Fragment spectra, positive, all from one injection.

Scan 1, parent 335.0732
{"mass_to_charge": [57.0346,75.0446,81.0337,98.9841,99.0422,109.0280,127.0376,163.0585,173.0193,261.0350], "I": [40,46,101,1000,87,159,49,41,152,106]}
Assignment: C9H20O11P+; most likely C9H19O11P as [M+H]+. No structure assigned. Likely class: Glycerophospholipids. (p = 1.00). Retention 79 s.
Structure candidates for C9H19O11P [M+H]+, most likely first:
  0.39 Glycerylphosphoinositol, O=P(O)(OCC(O)CO)OC1C(O)C(O)C(O)C(O)C1O
  0.04 O=P(O)(OCC(O)CO)OC1OC(CO)C(O)C(O)C1O
  0.03 O=P(O)(OC(CO)CO)OC1C(O)C(O)C(O)C(O)C1O (in silico)
  0.54 other
Assigned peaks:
  m/z 57.0346 C3H5O+
  m/z 75.0446 C3H7O2+
  m/z 81.0337 C5H5O+
  m/z 98.9841 H4O4P+
  m/z 99.0422 C5H7O2+
  m/z 109.0280 C6H5O2+
  m/z 127.0376 C6H7O3+
  m/z 163.0585 C6H11O5+
  m/z 173.0193 C3H10O6P+
  m/z 261.0350 C6H14O9P+ (C3H6O2 lost)

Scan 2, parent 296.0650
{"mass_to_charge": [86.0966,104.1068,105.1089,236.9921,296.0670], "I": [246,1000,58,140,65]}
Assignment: Best structure, with high confidence: Glycero-3-phosphocholine, C[N+](C)(C)CCOP(=O)([O-])OCC(O)CO (C8H20NO6P, [M+K]+). Likely class: Glycerophospholipids. (p = 0.95). Retention 89 s.
Structure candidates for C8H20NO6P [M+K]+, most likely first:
  0.95 Glycero-3-phosphocholine, C[N+](C)(C)CCOP(=O)([O-])OCC(O)CO
  0.05 other
Assigned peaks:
  m/z 86.0966 C5H12N+
  m/z 104.1068 C5H14NO+ choline
  m/z 236.9921 C5H11KO6P+ (*CCOP(=O)([O-])OCC(O)CO)
  m/z 296.0670 C8H20KNO6P+ precursor

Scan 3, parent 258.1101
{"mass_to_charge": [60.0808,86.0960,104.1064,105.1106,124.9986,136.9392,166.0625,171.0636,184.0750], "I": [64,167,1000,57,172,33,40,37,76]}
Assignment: Neutral formula C8H20NO6P ([M+H]+); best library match Glycero-3-phosphocholine, SMILES C[N+](C)(C)CCOP(=O)([O-])OCC(O)CO. (Lipids and lipid-like molecules / Glycerophospholipids). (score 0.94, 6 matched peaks). Retention 90 s.
Assigned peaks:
  m/z 60.0808 C3H10N+
  m/z 86.0960 C5H12N+
  m/z 104.1064 C5H14NO+
  m/z 124.9986 C2H6O4P+
  m/z 166.0625 C5H13NO3P+ (C3H8O3 lost)

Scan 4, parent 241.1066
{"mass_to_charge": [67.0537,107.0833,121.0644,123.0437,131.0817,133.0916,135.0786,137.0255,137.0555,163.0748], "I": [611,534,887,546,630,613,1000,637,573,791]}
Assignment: Ion formula C12H17O5+; adduct and structure open. (p = 0.92). Retention 126 s.
Assigned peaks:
  m/z 67.0537 C5H7+
  m/z 121.0644 C8H9O+
  m/z 123.0437 C7H7O2+
  m/z 135.0786 C9H11O+
  m/z 163.0748 C10H11O2+ (C2H6O3 lost)

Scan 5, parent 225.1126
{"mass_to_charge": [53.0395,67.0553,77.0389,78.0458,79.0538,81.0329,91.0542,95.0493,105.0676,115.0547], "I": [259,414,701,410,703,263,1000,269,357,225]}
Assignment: C12H17O4+; most likely C12H16O4 as [M+H]+. No structure assigned. (p = 0.73). Retention 154 s.
Assigned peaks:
  m/z 53.0395 C4H5+
  m/z 67.0553 C5H7+
  m/z 77.0389 C6H5+
  m/z 79.0538 C6H7+
  m/z 81.0329 C5H5O+
  m/z 91.0542 C7H7+
  m/z 95.0493 C6H7O+
  m/z 115.0547 C9H7+

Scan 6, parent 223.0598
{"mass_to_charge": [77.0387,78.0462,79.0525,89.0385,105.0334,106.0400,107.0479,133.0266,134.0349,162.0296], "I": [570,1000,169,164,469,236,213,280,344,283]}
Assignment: [M+H]+ of Isofraxidin (C11H10O5); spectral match. COc1cc2ccc(=O)oc2c(OC)c1O Could also be Fraxidin (COc1cc2ccc(=O)oc2c(O)c1OC). Compound class: Phenylpropanoids and polyketides / Coumarins and derivatives. Retention 158 s.
Assigned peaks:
  m/z 77.0387 C6H5+
  m/z 89.0385 C7H5+
  m/z 105.0334 C7H5O+
  m/z 107.0479 C7H7O+
  m/z 133.0266 C8H5O2+ (C3H6O3 lost)

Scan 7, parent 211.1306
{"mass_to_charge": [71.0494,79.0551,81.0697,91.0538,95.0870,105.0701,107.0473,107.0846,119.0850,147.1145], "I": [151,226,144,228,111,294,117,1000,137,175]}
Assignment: Ion formula C12H19O3+; adduct and structure open. (p = 1.00). Retention 180 s.
Assigned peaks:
  m/z 71.0494 C4H7O+
  m/z 79.0551 C6H7+
  m/z 81.0697 C6H9+
  m/z 91.0538 C7H7+
  m/z 105.0701 C8H9+
  m/z 107.0473 C7H7O+
  m/z 107.0846 C8H11+
  m/z 119.0850 C9H11+ (C3H8O3 lost)
  m/z 147.1145 C11H15+ (CH2O2 + H2O lost)

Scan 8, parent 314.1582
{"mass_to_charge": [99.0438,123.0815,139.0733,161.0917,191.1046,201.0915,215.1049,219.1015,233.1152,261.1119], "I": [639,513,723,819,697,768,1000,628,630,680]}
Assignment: Ion formula C15H24NO6+; adduct and structure open. (p = 0.91). Retention 192 s.
Assigned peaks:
  m/z 99.0438 C5H7O2+
  m/z 139.0733 C8H11O2+
  m/z 191.1046 C12H15O2+
  m/z 201.0915 C13H13O2+
  m/z 215.1049 C14H15O2+ (CH9NO4 lost)
  m/z 219.1015 C13H15O3+ (C2H9NO3 lost)
  m/z 233.1152 C14H17O3+ (CH7NO3 lost)
  m/z 261.1119 C15H17O4+ (2 H2O + NH3 lost)

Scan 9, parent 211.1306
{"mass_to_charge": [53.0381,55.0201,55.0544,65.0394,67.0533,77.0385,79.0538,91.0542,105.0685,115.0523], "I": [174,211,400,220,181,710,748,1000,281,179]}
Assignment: C12H19O3+; most likely C12H18O3 as [M+H]+. No structure assigned. (p = 0.94). Retention 202 s.
Assigned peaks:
  m/z 53.0381 C4H5+
  m/z 55.0544 C4H7+
  m/z 65.0394 C5H5+
  m/z 67.0533 C5H7+
  m/z 77.0385 C6H5+
  m/z 79.0538 C6H7+
  m/z 91.0542 C7H7+
  m/z 105.0685 C8H9+
  m/z 115.0523 C9H7+ (C3H12O3 lost)

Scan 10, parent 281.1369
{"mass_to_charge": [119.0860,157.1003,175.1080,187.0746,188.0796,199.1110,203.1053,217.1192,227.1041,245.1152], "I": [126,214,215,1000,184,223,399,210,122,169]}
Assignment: C15H21O5+; most likely C15H20O5 as [M+H]+. No structure assigned. Likely class: Prenol lipids. (p = 0.91). Retention 209 s.
Structure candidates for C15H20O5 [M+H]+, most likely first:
  0.25 Artemisitene, C=C1C(=O)OC2OC3(C)CCC4C(C)CCC1C24OO3
  0.03 C=C1C(=O)OC2C1CCC(C)C1(CCC(=O)O1)C2(C)O
  0.72 other
Assigned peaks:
  m/z 119.0860 C9H11+
  m/z 157.1003 C12H13+
  m/z 187.0746 C12H11O2+ (C3H10O3 lost)
  m/z 199.1110 C14H15O+ (CH6O4 lost)
  m/z 203.1053 C13H15O2+ (C2H6O3 lost)
  m/z 217.1192 C14H17O2+ (CH2O2 + H2O lost)
  m/z 227.1041 C15H15O2+ (3 H2O lost)
  m/z 245.1152 C15H17O3+ (2 H2O lost)

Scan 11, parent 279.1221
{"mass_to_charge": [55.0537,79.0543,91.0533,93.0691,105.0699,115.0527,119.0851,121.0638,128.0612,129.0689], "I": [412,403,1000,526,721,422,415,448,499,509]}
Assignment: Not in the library, but it fragments like 3-methylidene-4-[(E)-3-methyl-4-(4-methyl-5-oxooxolan-2-yl)but-2-enyl]oxolan-2-one (C=C1C(=O)OCC1CC=C(C)CC1CC(C)C(=O)O1) offset by +13.9793 = +O -H2. So [M+H]+ of C15H18O5. Most simply CH2 oxidized to a carbonyl, position undetermined. Treat the relationship as a lead only. Retention 211 s.
Assigned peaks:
  m/z 55.0537 C4H7+
  m/z 79.0543 C6H7+
  m/z 91.0533 C7H7+
  m/z 93.0691 C7H9+
  m/z 105.0699 C8H9+
  m/z 115.0527 C9H7+
  m/z 119.0851 C9H11+
  m/z 121.0638 C8H9O+

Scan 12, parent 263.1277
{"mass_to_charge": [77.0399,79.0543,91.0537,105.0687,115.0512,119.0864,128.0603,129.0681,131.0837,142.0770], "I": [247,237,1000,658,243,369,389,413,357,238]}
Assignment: Ion formula C15H19O4+; adduct and structure open. Likely class: Prenol lipids. (p = 1.00). Retention 219 s.
Assigned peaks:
  m/z 79.0543 C6H7+
  m/z 91.0537 C7H7+
  m/z 105.0687 C8H9+
  m/z 119.0864 C9H11+

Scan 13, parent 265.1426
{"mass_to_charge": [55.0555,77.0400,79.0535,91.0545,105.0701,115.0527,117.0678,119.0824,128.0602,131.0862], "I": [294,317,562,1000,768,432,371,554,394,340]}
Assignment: C15H21O4+; most likely C15H20O4 as [M+H]+. No structure assigned. Likely class: Prenol lipids. (p = 0.95). Retention 231 s.
Structure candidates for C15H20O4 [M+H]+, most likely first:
  0.28 C=C1C(=O)OCC1CC=C(C)CC1CC(C)C(=O)O1
  0.72 other
Assigned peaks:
  m/z 79.0535 C6H7+
  m/z 91.0545 C7H7+
  m/z 105.0701 C8H9+
  m/z 115.0527 C9H7+
  m/z 117.0678 C9H9+

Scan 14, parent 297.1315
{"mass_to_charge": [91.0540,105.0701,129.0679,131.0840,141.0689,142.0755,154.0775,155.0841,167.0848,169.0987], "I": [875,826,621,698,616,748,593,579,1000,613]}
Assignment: C15H21O6+; most likely C15H20O6 as [M+H]+. No structure assigned. (p = 0.90). Retention 232 s.
Assigned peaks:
  m/z 91.0540 C7H7+
  m/z 105.0701 C8H9+
  m/z 141.0689 C11H9+
  m/z 155.0841 C12H11+
  m/z 167.0848 C13H11+
  m/z 169.0987 C13H13+

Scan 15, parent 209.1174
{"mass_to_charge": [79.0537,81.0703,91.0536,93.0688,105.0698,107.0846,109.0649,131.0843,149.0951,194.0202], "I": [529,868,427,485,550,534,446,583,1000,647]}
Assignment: Ion formula C12H17O3+; adduct and structure open. (p = 1.00). Retention 235 s.
Assigned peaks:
  m/z 79.0537 C6H7+
  m/z 81.0703 C6H9+
  m/z 91.0536 C7H7+
  m/z 93.0688 C7H9+
  m/z 105.0698 C8H9+
  m/z 107.0846 C8H11+
  m/z 109.0649 C7H9O+
  m/z 149.0951 C10H13O+ (C2H4O2 lost)

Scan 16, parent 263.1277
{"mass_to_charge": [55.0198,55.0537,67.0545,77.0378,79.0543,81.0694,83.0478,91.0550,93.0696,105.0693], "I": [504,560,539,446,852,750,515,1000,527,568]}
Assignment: Ion formula C15H19O4+; adduct and structure open. Likely class: Prenol lipids. (p = 1.00). Retention 247 s.
Assigned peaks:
  m/z 55.0537 C4H7+
  m/z 67.0545 C5H7+
  m/z 77.0378 C6H5+
  m/z 79.0543 C6H7+
  m/z 81.0694 C6H9+
  m/z 83.0478 C5H7O+
  m/z 91.0550 C7H7+
  m/z 93.0696 C7H9+
  m/z 105.0693 C8H9+

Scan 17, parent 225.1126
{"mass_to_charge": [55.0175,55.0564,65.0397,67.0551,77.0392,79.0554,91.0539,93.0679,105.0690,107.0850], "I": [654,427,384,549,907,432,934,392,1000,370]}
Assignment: C12H17O4+; most likely C12H16O4 as [M+H]+. No structure assigned. (p = 0.75). Retention 248 s.
Assigned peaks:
  m/z 55.0175 C3H3O+
  m/z 65.0397 C5H5+
  m/z 67.0551 C5H7+
  m/z 77.0392 C6H5+
  m/z 91.0539 C7H7+
  m/z 93.0679 C7H9+
  m/z 105.0690 C8H9+
  m/z 107.0850 C8H11+

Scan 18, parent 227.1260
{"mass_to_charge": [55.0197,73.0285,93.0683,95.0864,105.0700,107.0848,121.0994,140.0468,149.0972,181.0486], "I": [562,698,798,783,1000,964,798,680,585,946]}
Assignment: C12H19O4+; most likely C12H18O4 as [M+H]+. No structure assigned. (p = 0.96). Retention 249 s.
Assigned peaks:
  m/z 73.0285 C3H5O2+
  m/z 93.0683 C7H9+
  m/z 95.0864 C7H11+
  m/z 105.0700 C8H9+
  m/z 107.0848 C8H11+

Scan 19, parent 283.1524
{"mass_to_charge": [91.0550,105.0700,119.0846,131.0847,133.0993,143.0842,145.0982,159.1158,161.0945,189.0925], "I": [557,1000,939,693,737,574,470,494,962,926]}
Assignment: C15H23O5+; most likely C15H22O5 as [M+H]+. No structure assigned. (p = 0.82). Retention 256 s.
Structure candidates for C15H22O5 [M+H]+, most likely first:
  0.05 artemisinin, CC1CCC2C(C)C(=O)OC3OC4(C)CCC1C32OO4
  0.04 CC1=COC2OC3(C)CCC4C(C)C(O)CC1C24OO3
  0.03 CC1CCC2C(C)(C=O)OC3OC4(C)CCC1C32OO4
  0.88 other
Assigned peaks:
  m/z 91.0550 C7H7+
  m/z 105.0700 C8H9+
  m/z 119.0846 C9H11+
  m/z 143.0842 C11H11+
  m/z 159.1158 C12H15+
  m/z 161.0945 C11H13O+

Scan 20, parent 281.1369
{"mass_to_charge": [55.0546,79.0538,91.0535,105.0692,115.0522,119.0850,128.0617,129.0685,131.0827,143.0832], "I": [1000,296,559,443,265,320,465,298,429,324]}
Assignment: C15H21O5+; most likely C15H20O5 as [M+H]+. No structure assigned. Likely class: Prenol lipids. (p = 0.96). Retention 281 s.
Structure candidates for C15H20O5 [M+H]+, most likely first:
  0.25 Artemisitene, C=C1C(=O)OC2OC3(C)CCC4C(C)CCC1C24OO3
  0.75 other
Assigned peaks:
  m/z 55.0546 C4H7+
  m/z 79.0538 C6H7+
  m/z 91.0535 C7H7+
  m/z 105.0692 C8H9+
  m/z 115.0522 C9H7+
  m/z 119.0850 C9H11+

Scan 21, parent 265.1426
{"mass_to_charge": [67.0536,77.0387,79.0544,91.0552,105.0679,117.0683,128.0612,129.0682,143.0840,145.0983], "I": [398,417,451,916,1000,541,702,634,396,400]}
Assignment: C15H21O4+; most likely C15H20O4 as [M+H]+. No structure assigned. Likely class: Prenol lipids. (p = 0.97). Retention 282 s.
Structure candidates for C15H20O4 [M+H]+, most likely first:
  0.28 C=C1C(=O)OCC1CC=C(C)CC1CC(C)C(=O)O1
  0.72 other
Assigned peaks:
  m/z 67.0536 C5H7+
  m/z 77.0387 C6H5+
  m/z 79.0544 C6H7+
  m/z 91.0552 C7H7+
  m/z 105.0679 C8H9+
  m/z 117.0683 C9H9+
  m/z 143.0840 C11H11+

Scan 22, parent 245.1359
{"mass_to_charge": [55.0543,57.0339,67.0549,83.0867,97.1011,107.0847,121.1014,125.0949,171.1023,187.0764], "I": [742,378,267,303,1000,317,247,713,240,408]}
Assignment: Ion formula C12H21O5+; adduct and structure open. (p = 1.00). Retention 290 s.
Assigned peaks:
  m/z 55.0543 C4H7+
  m/z 57.0339 C3H5O+
  m/z 67.0549 C5H7+
  m/z 97.1011 C7H13+
  m/z 107.0847 C8H11+
  m/z 125.0949 C8H13O+
  m/z 171.1023 C9H15O3+ (C3H6O2 lost)

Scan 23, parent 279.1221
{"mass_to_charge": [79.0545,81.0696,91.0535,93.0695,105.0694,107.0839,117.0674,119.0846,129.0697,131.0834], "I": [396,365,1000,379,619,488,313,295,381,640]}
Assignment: C15H19O5+; most likely C15H18O5 as [M+H]+. No structure assigned. (p = 0.97). Retention 303 s.
Assigned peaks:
  m/z 79.0545 C6H7+
  m/z 81.0696 C6H9+
  m/z 91.0535 C7H7+
  m/z 93.0695 C7H9+
  m/z 105.0694 C8H9+
  m/z 107.0839 C8H11+
  m/z 119.0846 C9H11+

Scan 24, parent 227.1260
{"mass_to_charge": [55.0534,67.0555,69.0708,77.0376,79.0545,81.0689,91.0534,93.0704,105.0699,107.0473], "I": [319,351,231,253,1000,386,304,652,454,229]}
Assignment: Ion formula C12H19O4+; adduct and structure open. (p = 0.99). Retention 304 s.
Assigned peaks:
  m/z 55.0534 C4H7+
  m/z 69.0708 C5H9+
  m/z 77.0376 C6H5+
  m/z 79.0545 C6H7+
  m/z 81.0689 C6H9+
  m/z 91.0534 C7H7+
  m/z 93.0704 C7H9+
  m/z 105.0699 C8H9+
  m/z 107.0473 C7H7O+

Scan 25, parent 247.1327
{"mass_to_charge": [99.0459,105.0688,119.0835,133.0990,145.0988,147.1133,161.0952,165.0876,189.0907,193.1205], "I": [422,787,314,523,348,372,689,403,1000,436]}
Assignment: Ion formula C15H19O3+; adduct and structure open. (p = 1.00). Retention 311 s.
Assigned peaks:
  m/z 105.0688 C8H9+
  m/z 119.0835 C9H11+
  m/z 161.0952 C11H13O+ (C4H6O2 lost)
  m/z 189.0907 C12H13O2+ (C3H6O lost)
  m/z 193.1205 C12H17O2+ (C3H2O lost)

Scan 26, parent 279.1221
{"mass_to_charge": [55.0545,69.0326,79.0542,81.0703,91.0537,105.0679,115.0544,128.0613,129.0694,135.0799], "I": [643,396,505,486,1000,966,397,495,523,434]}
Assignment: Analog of 3-methylidene-4-[(E)-3-methyl-4-(4-methyl-5-oxooxolan-2-yl)but-2-enyl]oxolan-2-one (C=C1C(=O)OCC1CC=C(C)CC1CC(C)C(=O)O1); mass difference +13.9793, +O -H2. Ion C15H19O5+, neutral C15H18O5. Probably CH2 oxidized to a carbonyl; the site is not known. The formula is firmer than the structure. Retention 328 s.
Assigned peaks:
  m/z 55.0545 C4H7+
  m/z 69.0326 C4H5O+
  m/z 79.0542 C6H7+
  m/z 81.0703 C6H9+
  m/z 91.0537 C7H7+
  m/z 105.0679 C8H9+
  m/z 115.0544 C9H7+
  m/z 135.0799 C9H11O+

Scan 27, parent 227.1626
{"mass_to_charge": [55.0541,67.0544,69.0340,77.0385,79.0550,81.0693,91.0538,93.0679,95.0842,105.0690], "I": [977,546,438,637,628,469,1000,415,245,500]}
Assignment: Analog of Jasmonic acid (CCC=CCC1C(=O)CCC1CC(=O)O); mass difference +16.0313, +CH4. That gives C13H22O3 ([M+H]+). Treat the relationship as a lead only. Retention 339 s.
Assigned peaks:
  m/z 55.0541 C4H7+
  m/z 67.0544 C5H7+
  m/z 69.0340 C4H5O+
  m/z 77.0385 C6H5+
  m/z 79.0550 C6H7+
  m/z 81.0693 C6H9+
  m/z 91.0538 C7H7+
  m/z 93.0679 C7H9+
  m/z 95.0842 C7H11+
  m/z 105.0690 C8H9+

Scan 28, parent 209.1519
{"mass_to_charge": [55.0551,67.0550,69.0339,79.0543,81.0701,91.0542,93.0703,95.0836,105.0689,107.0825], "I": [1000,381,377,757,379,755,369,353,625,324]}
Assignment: Ion formula C13H21O2+; adduct and structure open. (p = 1.00). Retention 343 s.
Assigned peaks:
  m/z 55.0551 C4H7+
  m/z 67.0550 C5H7+
  m/z 69.0339 C4H5O+
  m/z 79.0543 C6H7+
  m/z 81.0701 C6H9+
  m/z 91.0542 C7H7+
  m/z 93.0703 C7H9+
  m/z 95.0836 C7H11+
  m/z 105.0689 C8H9+

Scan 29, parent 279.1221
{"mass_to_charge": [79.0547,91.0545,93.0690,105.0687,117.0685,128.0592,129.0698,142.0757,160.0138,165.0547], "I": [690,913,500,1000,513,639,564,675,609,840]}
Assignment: Ion formula C15H19O5+; adduct and structure open. (p = 1.00). Retention 385 s.
Assigned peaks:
  m/z 79.0547 C6H7+
  m/z 91.0545 C7H7+
  m/z 93.0690 C7H9+
  m/z 105.0687 C8H9+
  m/z 117.0685 C9H9+
  m/z 165.0547 C9H9O3+

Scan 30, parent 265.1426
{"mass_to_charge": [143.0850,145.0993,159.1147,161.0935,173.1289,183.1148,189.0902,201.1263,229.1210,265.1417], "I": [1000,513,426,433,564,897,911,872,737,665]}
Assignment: Level 3: related to the [M+H]+ ion of Confertiflorin, C=C1C(=O)OC2C1C(OC(C)=O)CC(C)C1CCC(=O)C12C, with -C2H2O (-42.0106 Da). That gives C15H20O4 ([M+H]+). Treat the relationship as a lead only. Retention 387 s.
Assigned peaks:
  m/z 143.0850 C11H11+
  m/z 159.1147 C12H15+
  m/z 183.1148 C14H15+ (CH6O4 lost)
  m/z 189.0902 C12H13O2+ (C3H8O2 lost)
  m/z 201.1263 C14H17O+ (CH2O2 + H2O lost)
  m/z 229.1210 C15H17O2+ (2 H2O lost)
  m/z 265.1417 C15H21O4+ precursor

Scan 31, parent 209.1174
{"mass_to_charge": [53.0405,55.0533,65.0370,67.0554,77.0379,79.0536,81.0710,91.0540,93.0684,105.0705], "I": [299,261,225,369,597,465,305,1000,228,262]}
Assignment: Ion formula C12H17O3+; adduct and structure open. (p = 0.98). Retention 396 s.
Assigned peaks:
  m/z 55.0533 C4H7+
  m/z 65.0370 C5H5+
  m/z 67.0554 C5H7+
  m/z 77.0379 C6H5+
  m/z 79.0536 C6H7+
  m/z 81.0710 C6H9+
  m/z 91.0540 C7H7+
  m/z 93.0684 C7H9+
  m/z 105.0705 C8H9+

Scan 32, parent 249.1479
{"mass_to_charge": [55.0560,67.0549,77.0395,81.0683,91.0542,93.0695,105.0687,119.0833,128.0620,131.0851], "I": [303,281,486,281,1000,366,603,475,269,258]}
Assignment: Ion formula C15H21O3+; adduct and structure open. Likely class: Prenol lipids. (p = 1.00). Retention 447 s.
Assigned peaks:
  m/z 67.0549 C5H7+
  m/z 77.0395 C6H5+
  m/z 81.0683 C6H9+
  m/z 91.0542 C7H7+
  m/z 93.0695 C7H9+
  m/z 105.0687 C8H9+

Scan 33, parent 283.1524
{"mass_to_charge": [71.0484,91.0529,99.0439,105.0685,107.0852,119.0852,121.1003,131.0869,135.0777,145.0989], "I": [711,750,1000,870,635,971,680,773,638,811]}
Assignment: Ion formula C15H23O5+; adduct and structure open. (p = 1.00). Retention 448 s.
Assigned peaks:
  m/z 71.0484 C4H7O+
  m/z 91.0529 C7H7+
  m/z 99.0439 C5H7O2+
  m/z 105.0685 C8H9+
  m/z 107.0852 C8H11+
  m/z 119.0852 C9H11+

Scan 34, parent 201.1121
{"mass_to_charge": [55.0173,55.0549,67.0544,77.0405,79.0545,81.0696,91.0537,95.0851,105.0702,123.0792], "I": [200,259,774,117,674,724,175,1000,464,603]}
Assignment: C10H17O4+; most likely C10H16O4 as [M+H]+. No structure assigned. (p = 0.75). Retention 458 s.
Assigned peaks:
  m/z 55.0173 C3H3O+
  m/z 55.0549 C4H7+
  m/z 67.0544 C5H7+
  m/z 79.0545 C6H7+
  m/z 81.0696 C6H9+
  m/z 91.0537 C7H7+
  m/z 95.0851 C7H11+
  m/z 105.0702 C8H9+ (C2H8O4 lost)
  m/z 123.0792 C8H11O+ (C2H6O3 lost)

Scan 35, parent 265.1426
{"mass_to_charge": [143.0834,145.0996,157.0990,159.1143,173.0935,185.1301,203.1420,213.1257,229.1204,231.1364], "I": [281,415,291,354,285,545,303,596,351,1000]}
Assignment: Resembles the [M+H]+ spectrum of parthenolide (C=C1C(=O)OC2C1CCC(C)=CCCC1(C)OC21, m/z 249.1485); the precursor differs by +O. That gives C15H20O4 ([M+H]+). Likely change: an extra oxygen (hydroxylated or oxidized form). The scaffold is a hypothesis. Retention 465 s.
Assigned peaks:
  m/z 143.0834 C11H11+
  m/z 157.0990 C12H13+
  m/z 173.0935 C12H13O+ (C3H8O3 lost)
  m/z 185.1301 C14H17+ (CH4O4 lost)
  m/z 203.1420 C14H19O+ (CH2O3 lost)
  m/z 229.1204 C15H17O2+ (2 H2O lost)

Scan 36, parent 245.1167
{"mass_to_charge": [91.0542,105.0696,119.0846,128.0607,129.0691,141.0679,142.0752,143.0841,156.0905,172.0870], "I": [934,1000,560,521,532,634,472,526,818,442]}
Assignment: Ion formula C15H17O3+; adduct and structure open. (p = 0.99). Retention 487 s.
Assigned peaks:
  m/z 91.0542 C7H7+
  m/z 105.0696 C8H9+
  m/z 119.0846 C9H11+
  m/z 141.0679 C11H9+
  m/z 143.0841 C11H11+

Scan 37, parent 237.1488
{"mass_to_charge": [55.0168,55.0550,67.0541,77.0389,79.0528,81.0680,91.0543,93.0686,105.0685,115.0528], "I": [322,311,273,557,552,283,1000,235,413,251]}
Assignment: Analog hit: Carabrone | C=C1C(=O)OC2CC3(C)C(CCC(C)O)C3CC12 | [M+H]+ | delta -14.0157 | -CH2. Ion C14H21O3+, neutral C14H20O3. The link is tentative. Retention 506 s.
Assigned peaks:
  m/z 55.0168 C3H3O+
  m/z 55.0550 C4H7+
  m/z 67.0541 C5H7+
  m/z 77.0389 C6H5+
  m/z 79.0528 C6H7+
  m/z 81.0680 C6H9+
  m/z 91.0543 C7H7+
  m/z 93.0686 C7H9+
  m/z 105.0685 C8H9+
  m/z 115.0528 C9H7+

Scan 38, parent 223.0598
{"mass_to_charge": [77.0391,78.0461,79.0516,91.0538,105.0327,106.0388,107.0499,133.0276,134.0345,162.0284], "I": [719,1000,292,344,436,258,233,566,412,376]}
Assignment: Level 3: C11H10O5 | [M+H]+ | Isofraxidin or isomer | c12oc(=O)ccc1cc(OC)c(O)c2OC The isomer Fraxidin (COc1cc2ccc(=O)oc2c(O)c1OC) fits about as well. Compound class: Coumarins and derivatives. Retention 513 s.
Assigned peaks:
  m/z 77.0391 C6H5+
  m/z 105.0327 C7H5O+
  m/z 107.0499 C7H7O+
  m/z 133.0276 C8H5O2+ (C3H6O3 lost)

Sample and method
Source: Sarcandra hainanensis
Instrument: 6520B Q-TOF LC/MS
Preparation in this study: Plant extract analysed by UPLC-MS/MS on an Agilent 6520B Q-TOF in positive mode, with separate acquisitions for precursor ranges 200-400, 400-600 and 600-1000.
Material: plant extract
Data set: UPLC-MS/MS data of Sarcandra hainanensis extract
